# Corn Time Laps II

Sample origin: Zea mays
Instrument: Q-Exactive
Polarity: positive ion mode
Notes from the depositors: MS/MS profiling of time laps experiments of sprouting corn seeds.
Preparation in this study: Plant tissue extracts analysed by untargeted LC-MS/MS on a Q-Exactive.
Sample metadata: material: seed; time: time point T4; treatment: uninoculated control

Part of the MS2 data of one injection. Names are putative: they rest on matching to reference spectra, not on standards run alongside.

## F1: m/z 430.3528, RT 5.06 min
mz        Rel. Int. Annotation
81.070    4         C6H9+
83.086    2         C6H11+
86.096    100       C5H12N+
95.085    4         C7H11+
97.101    2         C7H13+
109.101   3         C8H13+
132.102   54        C6H14NO2+
245.226   2
348.326   5
366.337   27        C23H44NO2+
394.332   7
Which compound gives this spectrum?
Level 3: related to the [M+H]+ ion of 3-hydroxyhexadecanoyl leucine, CCCCCCCCCCCCCC(O)CC(=O)NC(CC(C)C)C(=O)O, with +C2H4O (+44.0262 Da). Formula C24H47NO5, [M+H]+. The scaffold is a hypothesis.

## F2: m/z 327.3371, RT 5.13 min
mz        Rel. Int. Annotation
81.070    8         C6H9+
83.086    8         C6H11+
93.070    5         C7H9+
95.085    14        C7H11+
97.101    5         C7H13+
109.101   19        C8H13+
119.085   6         C9H11+
121.101   5         C9H13+
137.096   6         C9H13O+
155.107   7
173.117   14
194.118   8
310.310   100       C20H40NO+
327.337   71        precursor
Annotation?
C20H43N2O+; most likely C20H42N2O as [M+H]+. No structure assigned. Class: Fatty Acyls. Estimated probability 0.96.

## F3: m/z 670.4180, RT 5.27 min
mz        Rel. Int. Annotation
84.045    10        C4H6NO+
116.034   9         C4H6NO3+
120.081   100       C8H10N+
130.050   13        C5H8NO3+
133.061   14        C4H9N2O3+
147.077   24        C5H11N2O3+
185.056   11        C7H9N2O4+
202.083   11        C7H12N3O4+
226.083   15        C9H12N3O4+
227.067   19        C9H11N2O5+
244.092   34        C9H14N3O5+
261.119   44        C9H17N4O5+
382.309   19        C26H40NO+
410.307   10        C27H40NO2+
Best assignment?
C36H56N5O7+; most likely C36H55N5O7 as [M+H]+. No structure assigned. Class: Carboxylic acids and derivatives. Estimated probability 0.99.
Structure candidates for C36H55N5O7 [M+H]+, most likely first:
- CCCCCC=CCC=CCCCCCCCC(=O)NC(Cc1ccccc1)C(=O)NC(CC(N)=O)C(=O)NC(CCC(N)=O)C(=O)O (in silico): 0.12
- CCCCCC=CCC=CCCCCCCCC(=O)NC(Cc1ccccc1)C(=O)NC(CCC(N)=O)C(=O)NC(CC(N)=O)C(=O)O (in silico): 0.03
- not listed: 0.85

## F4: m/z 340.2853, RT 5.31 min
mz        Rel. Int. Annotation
81.070    7         C6H9+
93.070    9         C7H9+
95.049    6         C6H7O+
95.086    6         C7H11+
107.086   8         C8H11+
133.101   5         C10H13+
135.117   6         C10H15+
147.117   7         C11H15+
149.133   6         C11H17+
151.112   13        C10H15O+
161.133   7         C12H17+
241.195   7         C18H25+
277.216   100       C18H29O2+
295.227   8         C18H31O3+
Identity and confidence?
C20H38NO3+; most likely C20H34O3 as [M+NH4]+. No structure assigned. Estimated probability 0.94.

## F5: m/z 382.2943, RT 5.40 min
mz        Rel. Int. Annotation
81.070    10        C6H9+
93.069    2         C7H9+
95.086    6         C7H11+
102.055   38        C4H8NO2+
105.070   3         C8H9+
109.101   5         C8H13+
120.066   100       C4H10NO3+
121.101   3         C9H13+
133.101   2         C10H13+
235.170   5
341.206   2
Identity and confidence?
[M+H]+ of C22H39NO4. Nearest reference: FA 18:2 amide of threonine; the fit is partial. The chain is known only by its carbons and double bonds.

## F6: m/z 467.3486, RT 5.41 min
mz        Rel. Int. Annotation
81.070    8         C6H9+
95.085    9         C7H11+
106.050   9         C3H8NO3+
107.085   2
109.101   8         C8H13+
118.086   3
153.091   2
169.026   9
187.108   6         C8H15N2O3+
261.221   6         C18H29O+
334.310   100       C22H40NO+
338.275   11
362.305   33        C23H40NO2+
449.336   7         C26H45N2O4+
What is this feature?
C26H47N2O5+; most likely C26H46N2O5 as [M+H]+. No structure assigned. Estimated probability 0.83.
Structure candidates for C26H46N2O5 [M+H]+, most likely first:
- CCCCCC=CCC=CCCCCCCCC(=O)NC(C(=O)NC(CO)C(=O)O)C(C)C (in silico): 0.13
- CCCCCC=CCC=CCCCCCCCC(=O)NC(CO)C(=O)NC(C(=O)O)C(C)C (in silico): 0.06
- not listed: 0.81

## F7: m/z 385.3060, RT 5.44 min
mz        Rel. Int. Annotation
81.070    22        C6H9+
83.086    17        C6H11+
90.055    85        C3H8NO2+
95.085    23        C7H11+
101.071   20        C4H9N2O+
109.101   30        C8H13+
123.117   20        C9H15+
147.076   61        C5H11N2O3+
239.237   80        C16H31O+
268.263   84        C17H34NO+
296.258   100       C18H34NO2+
310.272   26
324.325   36
349.292   20
Identity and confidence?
C21H41N2O4+; most likely C21H40N2O4 as [M+H]+. No structure assigned. Estimated probability 0.98.
Structure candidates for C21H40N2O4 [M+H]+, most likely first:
- 2-[[2-(hexadecanoylamino)acetyl]amino]propanoic acid, CCCCCCCCCCCCCCCC(=O)NCC(=O)NC(C)C(=O)O (in silico): 0.11
- CCCCCCCCCCCCCCCC(=O)NC(C)C(=O)NCC(=O)O (in silico): 0.04
- not listed: 0.85

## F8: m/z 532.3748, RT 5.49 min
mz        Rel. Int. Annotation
84.045    20        C4H6NO+
101.071   6         C4H9N2O+
120.081   65        C8H10N+
130.050   82        C5H8NO3+
147.076   100       C5H11N2O3+
464.275   3
532.378   3         precursor
Annotation?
Ion formula C30H50N3O5+; adduct and structure open. Class: Carboxylic acids and derivatives. Estimated probability 0.99.

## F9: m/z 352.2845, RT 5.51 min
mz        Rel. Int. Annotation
81.070    10        C6H9+
83.086    12        C6H11+
86.096    26        C5H12N+
89.060    11
90.055    100       C3H8NO2+
93.070    6         C7H9+
95.086    9         C7H11+
97.102    7         C7H13+
109.101   11        C8H13+
123.117   6         C9H15+
133.101   8         C10H13+
254.964   5
263.236   7         C18H31O+
310.347   8
What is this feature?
Ion formula C21H38NO3+; adduct and structure open. Class: Carboxylic acids and derivatives. May be an in-source fragment. Estimated probability 1.00.

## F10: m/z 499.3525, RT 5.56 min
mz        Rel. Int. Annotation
120.081   100       C8H10N+
122.096   3
166.086   4
382.311   13        C26H40NO+
499.358   16        precursor
What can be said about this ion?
C30H47N2O4+; most likely C30H46N2O4 as [M+H]+. No structure assigned. Class: Carboxylic acids and derivatives. Estimated probability 0.93.
Structure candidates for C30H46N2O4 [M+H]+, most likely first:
- CCCCCC=CCC=CCCCCCCCC(=O)NC(C)C(=O)NC(Cc1ccccc1)C(=O)O (in silico): 0.12
- CCCCCC=CCC=CCCCCCCCC(=O)NC(Cc1ccccc1)C(=O)NC(C)C(=O)O (in silico): 0.05
- not listed: 0.83

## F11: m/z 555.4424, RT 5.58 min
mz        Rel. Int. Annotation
81.070    15        C6H9+
93.070    8         C7H9+
95.085    12        C7H11+
109.101   7         C8H13+
119.085   7         C9H11+
131.085   14        C10H11+
145.101   11        C11H13+
173.132   8         C13H17+
187.148   10        C14H19+
201.164   7         C15H21+
442.293   10
519.417   7         C36H55O2+
537.429   9         C36H57O3+
555.442   100       precursor
Which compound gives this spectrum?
Ion formula C36H59O4+; adduct and structure open. Estimated probability 0.95.

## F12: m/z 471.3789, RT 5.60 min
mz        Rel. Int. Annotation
86.097    100       C5H12N+
104.053   3
120.066   5         C4H10NO3+
132.102   13        C6H14NO2+
183.065   5         C9H11O4+
215.139   5         C10H19N2O3+
312.289   12        C19H38NO2+
324.327   5         C21H42NO+
340.285   6         C20H38NO3+
352.325   4
453.369   8         C26H49N2O4+
Identity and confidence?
C26H51N2O5+; most likely C26H50N2O5 as [M+H]+. No structure assigned. Estimated probability 1.00.

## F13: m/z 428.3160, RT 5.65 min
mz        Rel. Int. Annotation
76.003    3
81.070    7         C6H9+
95.086    14        C7H11+
109.101   13        C8H13+
120.081   100       C8H10N+
131.049   3
151.075   14        C9H11O2+
152.079   3
166.086   71        C9H12NO2+
175.929   4
355.914   4
410.317   4
What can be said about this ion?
C27H42NO3+; most likely C27H41NO3 as [M+H]+. No structure assigned. Class: Carboxylic acids and derivatives. Estimated probability 0.95.

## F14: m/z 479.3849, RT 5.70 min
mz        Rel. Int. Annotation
86.097    100       C5H12N+
104.071   12        C4H10NO2+
146.118   25        C7H16NO2+
348.326   20        C23H42NO+
376.321   4
What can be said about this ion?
C28H51N2O4+; most likely C28H50N2O4 as [M+H]+. No structure assigned. Estimated probability 0.96.

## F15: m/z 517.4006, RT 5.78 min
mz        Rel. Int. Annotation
86.096    45        C5H12N+
120.081   100       C8H10N+
132.102   5         C6H14NO2+
166.086   5         C9H12NO2+
358.311   4         C24H40NO+
481.367   2
Which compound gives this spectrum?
C31H53N2O4+; most likely C31H52N2O4 as [M+H]+. No structure assigned. Class: Carboxylic acids and derivatives. Estimated probability 0.99.

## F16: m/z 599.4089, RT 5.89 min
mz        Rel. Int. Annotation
81.070    42        C6H9+
93.070    61        C7H9+
95.086    41        C7H11+
107.086   46        C8H11+
109.101   38        C8H13+
119.086   45        C9H11+
121.101   96        C9H13+
157.102   39        C12H13+
165.091   57        C10H13O2+
167.107   100       C10H15O2+
221.154   83        C14H21O2+
233.154   77        C15H21O2+
507.346   98        C33H47O4+
599.406   94        precursor
Best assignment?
Ion formula C40H55O4+; adduct and structure open. Estimated probability 0.93.

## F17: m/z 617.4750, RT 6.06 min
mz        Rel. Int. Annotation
209.114   1
235.131   12        C12H20NaO3+
305.245   1
317.208   2         C18H30NaO3+
335.219   41        C18H32NaO4+
617.476   100       precursor
Best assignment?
C36H66NaO6+; most likely C36H66O6 as [M+Na]+. No structure assigned. Class: Fatty Acyls. Estimated probability 0.90.

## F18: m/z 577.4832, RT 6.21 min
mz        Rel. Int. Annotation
81.070    84        C6H9+
83.086    17        C6H11+
93.070    22        C7H9+
95.086    75        C7H11+
107.086   17        C8H11+
109.101   42        C8H13+
113.096   18        C7H13O+
121.101   21        C9H13+
123.117   22        C9H15+
133.101   21        C10H13+
135.117   17        C10H15+
149.133   15        C11H17+
279.231   100       C18H31O2+
559.474   18        C36H63O4+
Annotation?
Tentative composition C36H65O5+. Estimated probability 0.90.

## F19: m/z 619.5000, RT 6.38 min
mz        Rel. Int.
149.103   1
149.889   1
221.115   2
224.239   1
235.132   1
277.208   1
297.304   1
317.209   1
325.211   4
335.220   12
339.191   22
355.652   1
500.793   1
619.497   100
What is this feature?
Unassigned.

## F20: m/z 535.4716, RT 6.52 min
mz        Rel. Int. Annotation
79.054    11        C6H7+
81.070    100       C6H9+
83.086    14        C6H11+
93.070    12        C7H9+
95.086    97        C7H11+
107.085   11        C8H11+
109.101   38        C8H13+
121.102   12        C9H13+
123.117   28        C9H15+
135.117   11        C10H15+
137.132   23        C10H17+
173.132   14        C13H17+
279.232   32        C18H31O2+
535.472   20        precursor
Best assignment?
Ion formula C34H63O4+; adduct and structure open. Estimated probability 0.92.

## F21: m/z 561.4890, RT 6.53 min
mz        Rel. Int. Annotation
81.070    92        C6H9+
83.086    16        C6H11+
93.070    12        C7H9+
95.086    100       C7H11+
97.101    14        C7H13+
107.086   15        C8H11+
109.101   41        C8H13+
121.101   20        C9H13+
123.117   26        C9H15+
135.117   19        C10H15+
137.133   19        C10H17+
173.133   15        C13H17+
279.232   33        C18H31O2+
561.494   20        precursor
Best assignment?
Ion formula C36H65O4+; adduct and structure open. Class: Fatty Acyls. Estimated probability 1.00.

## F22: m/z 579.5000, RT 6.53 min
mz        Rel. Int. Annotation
81.070    75        C6H9+
83.086    15        C6H11+
93.070    20        C7H9+
95.086    82        C7H11+
107.085   16        C8H11+
109.101   34        C8H13+
121.101   18        C9H13+
123.117   20        C9H15+
135.117   16        C10H15+
137.132   13        C10H17+
149.132   16        C11H17+
177.127   24        C12H17O+
279.231   100       C18H31O2+
561.491   14        C36H65O4+
Which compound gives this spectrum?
C36H67O5+; most likely C36H66O5 as [M+H]+. No structure assigned. Estimated probability 0.92.
Structure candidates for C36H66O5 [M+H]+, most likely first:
- CCCCCCC(O)CC=CCCCCCCCC(=O)OC(CC=CCCCCCCCC(=O)O)CCCCCC: 0.14
- CCCCCCC(CCCCCCCCCCC(=O)O)OC(=O)CCCCCCCC=CCC1OC1CCCCC (in silico): 0.07
- CCCCCC=CCC(CCCCCCCCC(=O)O)OC(CC=CCCCCC)CCCCCCCCC(=O)O: 0.05
- CCCCCC=CCCC(CCCCCCCC(=O)O)OC(CCC=CCCCCC)CCCCCCCC(=O)O: 0.03
- not listed: 0.71

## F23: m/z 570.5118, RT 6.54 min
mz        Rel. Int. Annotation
81.070    30        C6H9+
93.070    4
95.086    27        C7H11+
107.086   6         C8H11+
109.101   6         C8H13+
123.117   8         C9H15+
137.133   7         C10H17+
173.133   4         C13H17+
243.210   5         C18H27+
261.221   7         C18H29O+
279.231   100       C18H31O2+
297.239   5
416.676   4
535.471   14        C34H63O4+
Which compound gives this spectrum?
C34H68NO5+; most likely C34H64O5 as [M+NH4]+. No structure assigned. Class: Fatty Acyls. Estimated probability 0.93.

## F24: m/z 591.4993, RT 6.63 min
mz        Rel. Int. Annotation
81.070    100       C6H9+
83.086    37        C6H11+
93.070    39        C7H9+
95.086    98        C7H11+
109.101   77        C8H13+
121.101   40        C9H13+
123.117   27        C9H15+
135.117   45        C10H15+
149.133   35        C11H17+
173.117   34        C9H17O3+
261.221   40        C18H29O+
265.252   34        C18H33O+
279.232   55        C18H31O2+
313.273   34        C19H37O3+
Which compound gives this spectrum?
Tentative composition C37H67O5+. Estimated probability 0.80.

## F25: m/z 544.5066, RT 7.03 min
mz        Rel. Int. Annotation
81.070    2
82.065    5         C5H8N+
94.065    2
121.101   4
252.269   8         C17H34N+
262.253   36        C18H32N+
264.268   100       C18H34N+
280.263   4
282.279   14        C18H36NO+
544.508   7         precursor
Which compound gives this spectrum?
Cer 36:3;O2, C36H67NO3, [M+H-H2O]+; ceramide by its class-specific fragments. Sum composition; the individual chains are not resolved.

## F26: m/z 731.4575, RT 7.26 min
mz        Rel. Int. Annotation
79.054    6         C6H7+
81.070    14        C6H9+
93.070    6         C7H9+
95.085    18        C7H11+
109.101   4         C8H13+
121.101   6         C9H13+
134.982   84        CH5NaO4P+
184.074   4
451.221   4         C22H37NaO6P+
453.237   6
597.487   18
602.518   5
619.469   100
731.461   67        precursor
What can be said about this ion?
C40H69NaO8P+; most likely C40H69O8P as [M+Na]+. No structure assigned. Class: Glycerophospholipids. Estimated probability 0.92.
Structure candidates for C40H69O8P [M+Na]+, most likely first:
- CCC=CCC=CCC=CCCCCCCCC(=O)OC(COC(=O)CCCCCCCC=CCC=CCCCCC)COP(=O)(O)OC: 0.30
- CCC=CCC=CCC=CCCCCCCCCCC(=O)OC(COC(=O)CCCCCCCC=CCC=CCCC)COP(=O)(O)OC: 0.07
- not listed: 0.63

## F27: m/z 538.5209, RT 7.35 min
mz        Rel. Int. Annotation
79.055    6         C6H7+
81.070    14        C6H9+
93.070    5         C7H9+
95.085    6         C7H11+
109.101   6         C8H13+
121.101   14        C9H13+
135.117   4         C10H15+
256.263   31        C16H34NO+
264.269   21        C18H34N+
281.295   6
282.278   61        C18H36NO+
283.281   8
520.508   100       C34H66NO2+
538.521   8         precursor
Which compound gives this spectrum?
Ion formula C34H68NO3+; adduct and structure open. Class: Sphingolipids. Estimated probability 1.00.

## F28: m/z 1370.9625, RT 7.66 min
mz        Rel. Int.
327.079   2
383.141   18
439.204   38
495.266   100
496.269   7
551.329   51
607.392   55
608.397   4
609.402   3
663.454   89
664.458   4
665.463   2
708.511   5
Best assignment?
No confident match or formula.

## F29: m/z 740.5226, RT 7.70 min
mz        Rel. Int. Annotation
79.054    7         C6H7+
81.070    26        C6H9+
82.073    6
83.086    6         C6H11+
93.070    8         C7H9+
95.086    22        C7H11+
96.089    5
107.086   4
109.101   10        C8H13+
121.101   5         C9H13+
123.117   5         C9H15+
599.503   7         C39H67O4+
600.508   10        C39H68O4+•
601.512   100
What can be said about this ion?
Ion formula C41H75NO8P+; adduct and structure open. Estimated probability 0.92.
